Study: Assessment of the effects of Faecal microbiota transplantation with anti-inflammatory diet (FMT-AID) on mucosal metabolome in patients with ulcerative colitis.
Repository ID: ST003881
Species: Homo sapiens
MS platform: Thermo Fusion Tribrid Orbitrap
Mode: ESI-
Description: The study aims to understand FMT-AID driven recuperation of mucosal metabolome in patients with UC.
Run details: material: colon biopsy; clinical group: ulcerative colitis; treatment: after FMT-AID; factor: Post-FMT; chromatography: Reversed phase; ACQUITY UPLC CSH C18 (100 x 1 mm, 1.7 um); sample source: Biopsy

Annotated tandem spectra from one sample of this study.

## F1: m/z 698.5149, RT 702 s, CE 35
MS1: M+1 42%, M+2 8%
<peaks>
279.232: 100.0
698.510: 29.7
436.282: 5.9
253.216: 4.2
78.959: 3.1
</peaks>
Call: C39H73NO7P-; most likely C39H74NO7P as [M-H]-. No structure assigned. Class: Glycerophospholipids.
Peak assignments: 698.510: C39H73NO7P- precursor | 436.282: C21H43NO6P- | 279.232: C18H31O2- | 253.216: C16H29O2-

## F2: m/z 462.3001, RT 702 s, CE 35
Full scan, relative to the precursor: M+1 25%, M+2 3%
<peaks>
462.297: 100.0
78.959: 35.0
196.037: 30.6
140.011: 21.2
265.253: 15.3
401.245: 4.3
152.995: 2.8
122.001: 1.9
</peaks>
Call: The ion is C23H45NO6P-. Class: Glycerophospholipids.
Peak assignments: 462.297: C23H45NO6P- precursor | 401.245: C21H38O5P- (loss of C2H7NO) | 265.253: C18H33O- (loss of C5H12NO5P) | 196.037: C5H11NO5P- | 152.995: C3H6O5P- | 140.011: C2H7NO4P- | 122.001: C2H5NO3P- | 78.959: O3P-

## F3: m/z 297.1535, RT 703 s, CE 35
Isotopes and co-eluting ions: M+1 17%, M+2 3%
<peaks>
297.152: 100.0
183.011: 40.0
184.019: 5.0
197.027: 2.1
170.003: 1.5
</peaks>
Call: C16H25O3S-; most likely C16H26O3S as [M-H]-. No structure assigned. Class: Benzene and substituted derivatives.
Ranked candidates for C16H26O3S [M-H]-: 4-decan-3-ylbenzenesulfonic acid, CCCCCCCC(CC)c1ccc(S(=O)(=O)O)cc1: 0.19 | 4-decan-2-ylbenzenesulfonic acid, CCCCCCCCC(C)c1ccc(S(=O)(=O)O)cc1: 0.07 | 4-decylbenzenesulfonic acid, CCCCCCCCCCc1ccc(S(=O)(=O)O)cc1: 0.05 | 4-decan-5-ylbenzenesulfonic acid, CCCCCC(CCCC)c1ccc(S(=O)(=O)O)cc1: 0.04 | C10-LAS, CCCCCCC(CCC)c1ccc(S(=O)(=O)O)cc1: 0.04 | not listed: 0.61
Peak assignments: 297.152: C16H25O3S- precursor | 197.027: C9H9O3S- (loss of C7H16) | 184.019: C8H8O3S-• | 183.011: C8H7O3S- (loss of C8H18)

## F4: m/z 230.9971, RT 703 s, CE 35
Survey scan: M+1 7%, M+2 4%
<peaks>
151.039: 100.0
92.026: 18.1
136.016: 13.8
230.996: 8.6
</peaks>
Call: C8H7O6S-; most likely C8H8O6S as [M-H]-. No structure assigned.
Ranked candidates for C8H8O6S [M-H]-: methyl-4-hydroxybenzoate O-sulfate, COC(=O)c1ccc(OS(=O)(=O)O)cc1: 0.49 | Vanillin-4-sulfate, COc1cc(C=O)ccc1OS(=O)(=O)O: 0.04 | COC(=O)c1cccc(OS(=O)(=O)O)c1 (in silico): 0.03 | not listed: 0.44
Peak assignments: 230.996: C8H7O6S- precursor | 151.039: C8H7O3- (loss of SO3) | 136.016: C7H4O3-• | 92.026: C6H4O-•

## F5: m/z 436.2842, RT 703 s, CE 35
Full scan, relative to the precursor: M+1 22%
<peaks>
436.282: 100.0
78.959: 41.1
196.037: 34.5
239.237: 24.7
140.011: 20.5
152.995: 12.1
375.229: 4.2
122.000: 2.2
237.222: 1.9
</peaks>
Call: The ion is C21H43NO6P-. Class: Glycerophospholipids.
Peak assignments: 436.282: C21H43NO6P- precursor | 375.229: C19H36O5P- (loss of C2H7NO) | 239.237: C16H31O- (loss of C5H12NO5P) | 237.222: C16H29O- (loss of C5H14NO5P) | 196.037: C5H11NO5P- | 152.995: C3H6O5P- | 140.011: C2H7NO4P- | 122.000: C2H5NO3P- | 78.959: O3P-

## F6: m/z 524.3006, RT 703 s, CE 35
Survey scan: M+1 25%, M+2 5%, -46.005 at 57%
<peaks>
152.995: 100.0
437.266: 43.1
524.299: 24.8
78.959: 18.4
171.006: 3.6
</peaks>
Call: C24H48NO9P, seen as [M-H]-: LPS 18:0.
Peak assignments: 524.299: C24H47NO9P- precursor | 437.266: C21H42O7P- (loss of C3H5NO2) | 171.006: C3H8O6P- | 152.995: C3H6O5P- | 78.959: O3P-

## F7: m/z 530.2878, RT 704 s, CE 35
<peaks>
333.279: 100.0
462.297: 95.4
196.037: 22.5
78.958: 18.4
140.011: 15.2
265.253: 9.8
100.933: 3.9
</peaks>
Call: The ion is C24H46NNaO8P-. Class: Glycerophospholipids. This ion alone may not settle the call.
Peak assignments: 462.297: C23H45NO6P- (loss of CHNaO2) | 333.279: C22H37O2- (loss of C2H9NNaO6P) | 265.253: C18H33O- | 78.958: O3P-

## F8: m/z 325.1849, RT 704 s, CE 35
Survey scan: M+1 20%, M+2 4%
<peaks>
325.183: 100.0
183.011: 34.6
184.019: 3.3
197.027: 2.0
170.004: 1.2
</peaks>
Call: The ion is C18H29O3S-.
Peak assignments: 325.183: C18H29O3S- precursor | 197.027: C9H9O3S- (loss of C9H20) | 183.011: C8H7O3S- (loss of C10H22)

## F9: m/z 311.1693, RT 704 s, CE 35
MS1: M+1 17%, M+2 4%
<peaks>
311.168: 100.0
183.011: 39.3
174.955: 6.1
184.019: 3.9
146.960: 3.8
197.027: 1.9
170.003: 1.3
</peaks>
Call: The ion is C17H27O3S-. Class: Benzene and substituted derivatives.
Peak assignments: 311.168: C17H27O3S- precursor | 197.027: C9H9O3S- (loss of C8H18) | 183.011: C8H7O3S- (loss of C9H20)

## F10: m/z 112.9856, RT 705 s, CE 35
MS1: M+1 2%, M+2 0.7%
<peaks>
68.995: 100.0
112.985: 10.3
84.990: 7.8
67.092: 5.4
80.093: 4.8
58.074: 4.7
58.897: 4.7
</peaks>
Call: C2F3O2-; most likely C2HF3O2 as [M-H]-. No structure assigned. Class: Carboxylic acids and derivatives.
Ranked candidates for C2HF3O2 [M-H]-: Trifluoroacetic acid, O=C(O)C(F)(F)F: 0.50 | 2,2-difluoro-2-hydroxyacetyl fluoride, O=C(F)C(O)(F)F: 0.19 | fluoro 2,2-difluoroacetate, O=C(OF)C(F)F: 0.03 | not listed: 0.28
Peak assignments: 112.985: C2F3O2- precursor | 84.990: CF3O- (loss of CO) | 68.995: CF3- (loss of CO2)

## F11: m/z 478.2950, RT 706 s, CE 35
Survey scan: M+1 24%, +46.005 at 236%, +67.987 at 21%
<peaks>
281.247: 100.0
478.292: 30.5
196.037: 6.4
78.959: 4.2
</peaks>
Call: [M-H]- of LPE 18:1, C23H46NO7P (rule-based lipid annotation).
Peak assignments: 478.292: C23H45NO7P- precursor | 281.247: C18H33O2- (loss of C5H12NO5P) | 196.037: C5H11NO5P- | 78.959: O3P-

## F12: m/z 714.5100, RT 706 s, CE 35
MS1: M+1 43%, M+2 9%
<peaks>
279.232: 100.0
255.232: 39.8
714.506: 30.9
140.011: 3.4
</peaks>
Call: [M-H]- of PE 16:0_18:2, C39H74NO8P (rule-based lipid annotation).
Peak assignments: 714.506: C39H73NO8P- precursor | 279.232: C18H31O2- | 255.232: C16H31O2-

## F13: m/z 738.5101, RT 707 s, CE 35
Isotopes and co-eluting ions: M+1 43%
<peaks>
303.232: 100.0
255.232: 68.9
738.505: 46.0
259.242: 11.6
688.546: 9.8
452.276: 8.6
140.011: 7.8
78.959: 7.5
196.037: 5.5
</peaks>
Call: Head-group and chain ions give phosphatidylethanolamine: PE 16:0_20:4, C41H74NO8P, [M-H]-.
Peak assignments: 738.505: C41H73NO8P- precursor | 452.276: C21H43NO7P- | 303.232: C20H31O2- | 259.242: C19H31- | 255.232: C16H31O2- | 196.037: C5H11NO5P- | 140.011: C2H7NO4P- | 78.959: O3P-

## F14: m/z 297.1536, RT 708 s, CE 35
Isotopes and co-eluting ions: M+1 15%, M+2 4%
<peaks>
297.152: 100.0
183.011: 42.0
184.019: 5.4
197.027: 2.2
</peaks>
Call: C16H25O3S-; most likely C16H26O3S as [M-H]-. No structure assigned.
Ranked candidates for C16H26O3S [M-H]-: 4-decan-3-ylbenzenesulfonic acid, CCCCCCCC(CC)c1ccc(S(=O)(=O)O)cc1: 0.19 | 4-decan-2-ylbenzenesulfonic acid, CCCCCCCCC(C)c1ccc(S(=O)(=O)O)cc1: 0.07 | 4-decylbenzenesulfonic acid, CCCCCCCCCCc1ccc(S(=O)(=O)O)cc1: 0.05 | 4-decan-5-ylbenzenesulfonic acid, CCCCCC(CCCC)c1ccc(S(=O)(=O)O)cc1: 0.04 | C10-LAS, CCCCCCC(CCC)c1ccc(S(=O)(=O)O)cc1: 0.04 | not listed: 0.61
Peak assignments: 297.152: C16H25O3S- precursor | 197.027: C9H9O3S- (loss of C7H16) | 184.019: C8H8O3S-• | 183.011: C8H7O3S- (loss of C8H18)

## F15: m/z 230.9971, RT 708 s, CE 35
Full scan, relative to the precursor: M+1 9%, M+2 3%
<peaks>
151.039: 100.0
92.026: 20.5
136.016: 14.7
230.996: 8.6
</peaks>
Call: C8H7O6S-; most likely C8H8O6S as [M-H]-. No structure assigned.
Ranked candidates for C8H8O6S [M-H]-: methyl-4-hydroxybenzoate O-sulfate, COC(=O)c1ccc(OS(=O)(=O)O)cc1: 0.49 | Vanillin-4-sulfate, COc1cc(C=O)ccc1OS(=O)(=O)O: 0.04 | COC(=O)c1cccc(OS(=O)(=O)O)c1 (in silico): 0.03 | not listed: 0.44
Peak assignments: 230.996: C8H7O6S- precursor | 151.039: C8H7O3- (loss of SO3) | 136.016: C7H4O3-• | 92.026: C6H4O-•

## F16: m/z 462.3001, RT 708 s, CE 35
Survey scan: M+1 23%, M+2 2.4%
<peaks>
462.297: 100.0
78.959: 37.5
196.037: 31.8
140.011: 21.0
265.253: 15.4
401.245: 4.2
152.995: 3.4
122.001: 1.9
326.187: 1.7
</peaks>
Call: The ion is C23H45NO6P-. Class: Glycerophospholipids.
Peak assignments: 462.297: C23H45NO6P- precursor | 401.245: C21H38O5P- (loss of C2H7NO) | 265.253: C18H33O- (loss of C5H12NO5P) | 196.037: C5H11NO5P- | 152.995: C3H6O5P- | 140.011: C2H7NO4P- | 122.001: C2H5NO3P- | 78.959: O3P-

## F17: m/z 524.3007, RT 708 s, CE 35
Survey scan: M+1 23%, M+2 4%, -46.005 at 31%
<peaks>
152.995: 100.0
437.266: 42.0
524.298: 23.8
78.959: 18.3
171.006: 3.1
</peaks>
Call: LPS 18:0, C24H48NO9P, [M-H]- (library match). Belongs to lysophosphatidylserine.
Peak assignments: 524.298: C24H47NO9P- precursor | 437.266: C21H42O7P- (loss of C3H5NO2) | 171.006: C3H8O6P- | 152.995: C3H6O5P- | 78.959: O3P-

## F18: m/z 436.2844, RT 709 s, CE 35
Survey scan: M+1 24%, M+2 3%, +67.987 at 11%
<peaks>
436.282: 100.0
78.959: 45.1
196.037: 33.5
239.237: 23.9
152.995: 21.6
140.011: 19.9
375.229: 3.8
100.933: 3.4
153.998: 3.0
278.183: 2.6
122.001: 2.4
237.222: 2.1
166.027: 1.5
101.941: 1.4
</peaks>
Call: The ion is C21H43NO6P-. Class: Glycerophospholipids.
Peak assignments: 436.282: C21H43NO6P- precursor | 375.229: C19H36O5P- (loss of C2H7NO) | 239.237: C16H31O- (loss of C5H12NO5P) | 237.222: C16H29O- (loss of C5H14NO5P) | 196.037: C5H11NO5P- | 152.995: C3H6O5P- | 140.011: C2H7NO4P- | 122.001: C2H5NO3P- | 78.959: O3P-

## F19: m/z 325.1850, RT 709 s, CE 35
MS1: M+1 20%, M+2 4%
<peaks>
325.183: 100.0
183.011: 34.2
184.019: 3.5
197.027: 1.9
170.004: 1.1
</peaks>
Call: The ion is C18H29O3S-. Class: Benzene and substituted derivatives.
Peak assignments: 325.183: C18H29O3S- precursor | 197.027: C9H9O3S- (loss of C9H20) | 184.019: C8H8O3S-• | 183.011: C8H7O3S- (loss of C10H22)

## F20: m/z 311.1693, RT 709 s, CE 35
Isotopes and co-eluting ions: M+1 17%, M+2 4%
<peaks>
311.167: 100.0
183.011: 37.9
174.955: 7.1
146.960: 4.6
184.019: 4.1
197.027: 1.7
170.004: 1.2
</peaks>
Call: The ion is C17H27O3S-. Class: Benzene and substituted derivatives.
Peak assignments: 311.167: C17H27O3S- precursor | 197.027: C9H9O3S- (loss of C8H18) | 184.019: C8H8O3S-• | 183.011: C8H7O3S- (loss of C9H20)

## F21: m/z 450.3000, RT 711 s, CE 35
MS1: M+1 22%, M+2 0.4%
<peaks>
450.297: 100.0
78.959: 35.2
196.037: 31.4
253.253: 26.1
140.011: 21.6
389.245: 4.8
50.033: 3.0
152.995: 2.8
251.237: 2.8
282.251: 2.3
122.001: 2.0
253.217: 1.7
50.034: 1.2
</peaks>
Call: The ion is C22H45NO6P-. Class: Glycerophospholipids.
Peak assignments: 450.297: C22H45NO6P- precursor | 389.245: C20H38O5P- (loss of C2H7NO) | 253.253: C17H33O- (loss of C5H12NO5P) | 253.217: C16H29O2- (loss of C6H16NO4P) | 251.237: C17H31O- (loss of C5H14NO5P) | 196.037: C5H11NO5P- | 152.995: C3H6O5P- | 140.011: C2H7NO4P- | 122.001: C2H5NO3P- | 78.959: O3P-

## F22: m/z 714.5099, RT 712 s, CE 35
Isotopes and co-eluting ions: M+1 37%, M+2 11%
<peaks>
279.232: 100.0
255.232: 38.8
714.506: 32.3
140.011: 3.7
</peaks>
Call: Fragments are those of a phosphatidylethanolamine. Mass fits PE 16:0_18:2, C39H74NO8P, as [M-H]-.
Peak assignments: 714.506: C39H73NO8P- precursor | 279.232: C18H31O2- | 255.232: C16H31O2-

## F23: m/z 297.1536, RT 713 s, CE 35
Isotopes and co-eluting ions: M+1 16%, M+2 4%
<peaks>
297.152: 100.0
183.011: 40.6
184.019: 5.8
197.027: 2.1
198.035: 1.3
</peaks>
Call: C16H25O3S-; most likely C16H26O3S as [M-H]-. No structure assigned. Class: Benzene and substituted derivatives.
Ranked candidates for C16H26O3S [M-H]-: 4-decan-3-ylbenzenesulfonic acid, CCCCCCCC(CC)c1ccc(S(=O)(=O)O)cc1: 0.19 | 4-decan-2-ylbenzenesulfonic acid, CCCCCCCCC(C)c1ccc(S(=O)(=O)O)cc1: 0.07 | 4-decylbenzenesulfonic acid, CCCCCCCCCCc1ccc(S(=O)(=O)O)cc1: 0.05 | 4-decan-5-ylbenzenesulfonic acid, CCCCCC(CCCC)c1ccc(S(=O)(=O)O)cc1: 0.04 | C10-LAS, CCCCCCC(CCC)c1ccc(S(=O)(=O)O)cc1: 0.04 | not listed: 0.61
Peak assignments: 297.152: C16H25O3S- precursor | 197.027: C9H9O3S- (loss of C7H16) | 184.019: C8H8O3S-• | 183.011: C8H7O3S- (loss of C8H18)

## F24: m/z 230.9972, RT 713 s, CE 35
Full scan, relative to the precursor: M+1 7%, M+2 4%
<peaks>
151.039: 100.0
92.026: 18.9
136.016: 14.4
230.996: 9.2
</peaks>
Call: C8H7O6S-; most likely C8H8O6S as [M-H]-. No structure assigned.
Ranked candidates for C8H8O6S [M-H]-: methyl-4-hydroxybenzoate O-sulfate, COC(=O)c1ccc(OS(=O)(=O)O)cc1: 0.49 | Vanillin-4-sulfate, COc1cc(C=O)ccc1OS(=O)(=O)O: 0.04 | COC(=O)c1cccc(OS(=O)(=O)O)c1 (in silico): 0.03 | not listed: 0.44
Peak assignments: 230.996: C8H7O6S- precursor | 151.039: C8H7O3- (loss of SO3) | 136.016: C7H4O3-• | 92.026: C6H4O-•

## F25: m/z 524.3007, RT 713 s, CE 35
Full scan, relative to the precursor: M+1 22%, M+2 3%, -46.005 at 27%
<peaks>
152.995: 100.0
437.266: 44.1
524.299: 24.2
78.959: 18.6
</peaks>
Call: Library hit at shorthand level: LPS 18:0 | C24H48NO9P | [M-H]-. Class: lysophosphatidylserine.
Peak assignments: 524.299: C24H47NO9P- precursor | 437.266: C21H42O7P- (loss of C3H5NO2) | 152.995: C3H6O5P- | 78.959: O3P-
